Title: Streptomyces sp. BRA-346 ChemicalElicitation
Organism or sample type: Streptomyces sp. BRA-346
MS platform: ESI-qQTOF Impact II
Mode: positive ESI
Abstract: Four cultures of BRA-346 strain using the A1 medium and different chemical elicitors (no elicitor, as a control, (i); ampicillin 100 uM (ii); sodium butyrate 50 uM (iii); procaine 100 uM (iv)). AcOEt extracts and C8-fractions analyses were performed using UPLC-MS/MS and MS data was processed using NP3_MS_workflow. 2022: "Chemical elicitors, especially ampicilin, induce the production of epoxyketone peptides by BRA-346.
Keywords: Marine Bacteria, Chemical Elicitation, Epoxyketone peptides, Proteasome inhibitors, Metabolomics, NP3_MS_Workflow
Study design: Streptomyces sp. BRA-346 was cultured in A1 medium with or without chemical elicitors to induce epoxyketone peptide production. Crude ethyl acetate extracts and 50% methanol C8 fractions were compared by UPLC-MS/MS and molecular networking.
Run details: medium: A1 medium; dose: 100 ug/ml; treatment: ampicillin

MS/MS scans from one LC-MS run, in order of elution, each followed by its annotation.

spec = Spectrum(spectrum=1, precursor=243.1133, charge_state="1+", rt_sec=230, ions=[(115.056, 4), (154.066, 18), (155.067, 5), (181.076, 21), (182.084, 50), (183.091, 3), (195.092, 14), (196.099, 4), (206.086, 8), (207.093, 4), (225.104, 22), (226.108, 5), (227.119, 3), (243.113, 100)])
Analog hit: Velnacrine | Nc1c2c(nc3ccccc13)CCCC2O | [M+H]+ | delta +27.9949 | +CO. Formula C14H14N2O2, [M+H]+. The link is tentative.
Peak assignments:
- 243.113 = precursor
- 225.104 = C14H13N2O+
- 195.092 = C13H11N2+
- 182.084 = C12H10N2+•
- 181.076 = C12H9N2+
- 154.066 = C11H8N+
- 115.056 = C9H7+

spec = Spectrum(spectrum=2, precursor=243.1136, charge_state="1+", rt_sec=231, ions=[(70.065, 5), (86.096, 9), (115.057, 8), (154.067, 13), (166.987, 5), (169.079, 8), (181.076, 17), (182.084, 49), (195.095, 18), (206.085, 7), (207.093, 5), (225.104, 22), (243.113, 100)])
Likely formula C14H14N2O2 ([M+H]+, ion C14H15N2O2+). (p = 0.99).
Ranked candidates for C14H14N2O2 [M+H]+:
- Cordysinin E, OCC(O)Cc1nccc2c1[nH]c1ccccc12, p=0.46
- Fusarindole C, OCCC(O)c1nccc2c1[nH]c1ccccc12, p=0.05
- other, p=0.49
Peak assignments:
- 243.113 = precursor
- 225.104 = C14H13N2O+
- 207.093 = C14H11N2+
- 206.085 = C14H10N2+•
- 182.084 = C12H10N2+•
- 181.076 = C12H9N2+
- 154.067 = C11H8N+
- 70.065 = C4H8N+

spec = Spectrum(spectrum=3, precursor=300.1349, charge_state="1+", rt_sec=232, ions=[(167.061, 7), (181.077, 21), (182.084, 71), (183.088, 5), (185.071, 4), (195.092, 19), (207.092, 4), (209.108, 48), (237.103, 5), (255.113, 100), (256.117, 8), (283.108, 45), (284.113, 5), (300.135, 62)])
Likely formula C16H17N3O3 ([M+H]+, ion C16H18N3O3+). (p = 0.75).
Peak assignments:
- 300.135 = precursor
- 283.108 = C16H15N2O3+
- 255.113 = C15H15N2O2+
- 237.103 = C15H13N2O+
- 209.108 = C14H13N2+
- 207.092 = C14H11N2+
- 195.092 = C13H11N2+
- 182.084 = C12H10N2+•
- 181.077 = C12H9N2+
- 167.061 = C11H7N2+

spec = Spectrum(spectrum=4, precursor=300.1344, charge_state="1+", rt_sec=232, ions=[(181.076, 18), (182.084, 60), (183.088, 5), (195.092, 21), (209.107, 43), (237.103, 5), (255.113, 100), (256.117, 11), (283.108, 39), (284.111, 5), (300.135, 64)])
Likely formula C16H17N3O3 ([M+H]+, ion C16H18N3O3+). (p = 0.75).
Peak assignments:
- 300.135 = precursor
- 283.108 = C16H15N2O3+
- 255.113 = C15H15N2O2+
- 237.103 = C15H13N2O+
- 209.107 = C14H13N2+
- 195.092 = C13H11N2+
- 182.084 = C12H10N2+•
- 181.076 = C12H9N2+

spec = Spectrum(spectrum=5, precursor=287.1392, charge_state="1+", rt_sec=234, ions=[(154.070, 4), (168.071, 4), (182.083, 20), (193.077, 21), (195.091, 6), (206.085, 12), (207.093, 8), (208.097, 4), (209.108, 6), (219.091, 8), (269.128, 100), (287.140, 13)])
Likely formula C16H18N2O3 ([M+H]+, ion C16H19N2O3+). Class: Harmala alkaloids. (p = 0.99).
Ranked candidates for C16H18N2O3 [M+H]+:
- 5-(9H-pyrido[3,4-b]indol-1-yl)pentane-1,2,5-triol, OCC(O)CCC(O)c1nccc2c1[nH]c1ccccc12 (in silico), p=0.08
- OCC(O)C(O)CCc1nccc2c1[nH]c1ccccc12 (in silico), p=0.05
- other, p=0.87
Peak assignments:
- 287.140 = precursor
- 269.128 = C16H17N2O2+
- 209.108 = C14H13N2+
- 207.093 = C14H11N2+
- 206.085 = C14H10N2+•
- 193.077 = C13H9N2+

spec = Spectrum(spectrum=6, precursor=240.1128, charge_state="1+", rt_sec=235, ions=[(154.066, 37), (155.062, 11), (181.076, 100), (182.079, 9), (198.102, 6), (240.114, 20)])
Likely formula C14H13N3O ([M+H]+, ion C14H14N3O+). (p = 0.99).
Ranked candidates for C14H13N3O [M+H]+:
- CC(=O)NCc1nccc2c1[nH]c1ccccc12 (in silico), p=0.17
- N-[3-(5-cyano-1H-indol-3-yl)prop-2-enyl]acetamide, CC(=O)NCC=Cc1c[nH]c2ccc(C#N)cc12, p=0.04
- other, p=0.79
Peak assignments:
- 240.114 = precursor
- 181.076 = C12H9N2+
- 154.066 = C11H8N+

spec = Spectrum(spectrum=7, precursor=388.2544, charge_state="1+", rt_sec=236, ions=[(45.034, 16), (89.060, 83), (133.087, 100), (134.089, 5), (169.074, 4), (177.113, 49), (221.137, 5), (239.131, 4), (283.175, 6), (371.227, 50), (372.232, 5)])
C16H34O9, seen as [M+NH4]+; assigned to Octaethylene glycol, OCCOCCOCCOCCOCCOCCOCCOCCO. Class: Organooxygen compounds. (p = 0.90).
Ranked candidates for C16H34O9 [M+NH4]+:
- Octaethylene glycol, OCCOCCOCCOCCOCCOCCOCCOCCO, p=0.90
- other, p=0.10
Peak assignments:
- 283.175 = C12H27O7+ (piece *OCCOCCOCCOCCOCCOCCO)
- 177.113 = C8H17O4+ (piece *CCOCCOCCOCCO)
- 133.087 = C6H13O3+ (piece *CCOCCOCCO)
- 89.060 = C4H9O2+ (piece *CCOCCO)
- 45.034 = C2H5O+

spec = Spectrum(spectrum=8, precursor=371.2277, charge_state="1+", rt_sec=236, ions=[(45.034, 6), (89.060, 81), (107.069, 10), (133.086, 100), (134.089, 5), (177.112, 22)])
C16H34O9, seen as [M+H]+; assigned to Octaethylene glycol, OCCOCCOCCOCCOCCOCCOCCOCCO. Class: Organooxygen compounds. (p = 0.92).
Ranked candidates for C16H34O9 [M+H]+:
- Octaethylene glycol, OCCOCCOCCOCCOCCOCCOCCOCCO, p=0.92
- other, p=0.08
Peak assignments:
- 177.112 = C8H17O4+ (piece *CCOCCOCCOCCO)
- 133.086 = C6H13O3+ (piece *CCOCCOCCO)
- 89.060 = C4H9O2+ (piece *CCOCCO)
- 45.034 = C2H5O+

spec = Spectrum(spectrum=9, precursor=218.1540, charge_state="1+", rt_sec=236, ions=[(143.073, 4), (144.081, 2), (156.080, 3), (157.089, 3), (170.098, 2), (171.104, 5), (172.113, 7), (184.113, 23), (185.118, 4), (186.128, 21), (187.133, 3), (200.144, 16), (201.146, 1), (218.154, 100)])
Likely formula C14H19NO ([M+H]+, ion C14H20NO+). (p = 0.86).
Peak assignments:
- 218.154 = precursor
- 200.144 = C14H18N+
- 186.128 = C13H16N+
- 184.113 = C13H14N+
- 172.113 = C12H14N+
- 171.104 = C12H13N+•
- 170.098 = C12H12N+
- 157.089 = C11H11N+•
- 144.081 = C10H10N+
- 143.073 = C10H9N+•

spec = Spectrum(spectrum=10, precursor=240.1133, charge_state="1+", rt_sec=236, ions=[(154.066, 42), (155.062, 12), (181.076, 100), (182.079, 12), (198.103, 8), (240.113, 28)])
Likely formula C14H13N3O ([M+H]+, ion C14H14N3O+). (p = 0.99).
Ranked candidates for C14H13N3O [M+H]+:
- CC(=O)NCc1nccc2c1[nH]c1ccccc12 (in silico), p=0.17
- N-[3-(5-cyano-1H-indol-3-yl)prop-2-enyl]acetamide, CC(=O)NCC=Cc1c[nH]c2ccc(C#N)cc12, p=0.04
- other, p=0.79
Peak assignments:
- 240.113 = precursor
- 198.103 = C12H12N3+
- 181.076 = C12H9N2+
- 154.066 = C11H8N+

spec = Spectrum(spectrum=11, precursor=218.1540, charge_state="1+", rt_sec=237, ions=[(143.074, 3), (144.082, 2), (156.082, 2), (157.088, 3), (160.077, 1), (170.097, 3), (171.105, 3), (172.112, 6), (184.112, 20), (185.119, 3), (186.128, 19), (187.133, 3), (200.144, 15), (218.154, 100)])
Likely formula C14H19NO ([M+H]+, ion C14H20NO+). (p = 0.86).
Peak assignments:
- 218.154 = precursor
- 200.144 = C14H18N+
- 186.128 = C13H16N+
- 184.112 = C13H14N+
- 172.112 = C12H14N+
- 171.105 = C12H13N+•
- 170.097 = C12H12N+
- 160.077 = C10H10NO+
- 157.088 = C11H11N+•
- 156.082 = C11H10N+
- 144.082 = C10H10N+
- 143.074 = C10H9N+•

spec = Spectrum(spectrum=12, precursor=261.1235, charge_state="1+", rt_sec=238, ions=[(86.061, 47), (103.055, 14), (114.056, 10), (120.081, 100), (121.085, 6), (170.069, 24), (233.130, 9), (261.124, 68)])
Ion formula C14H17N2O3+; adduct and structure open. Class: Carboxylic acids and derivatives. (p = 1.00).
Peak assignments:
- 261.124 = precursor
- 233.130 = C13H17N2O2+
- 170.069 = C7H10N2O3+•
- 120.081 = C8H10N+
- 114.056 = C5H8NO2+
- 103.055 = C8H7+
- 86.061 = C4H8NO+
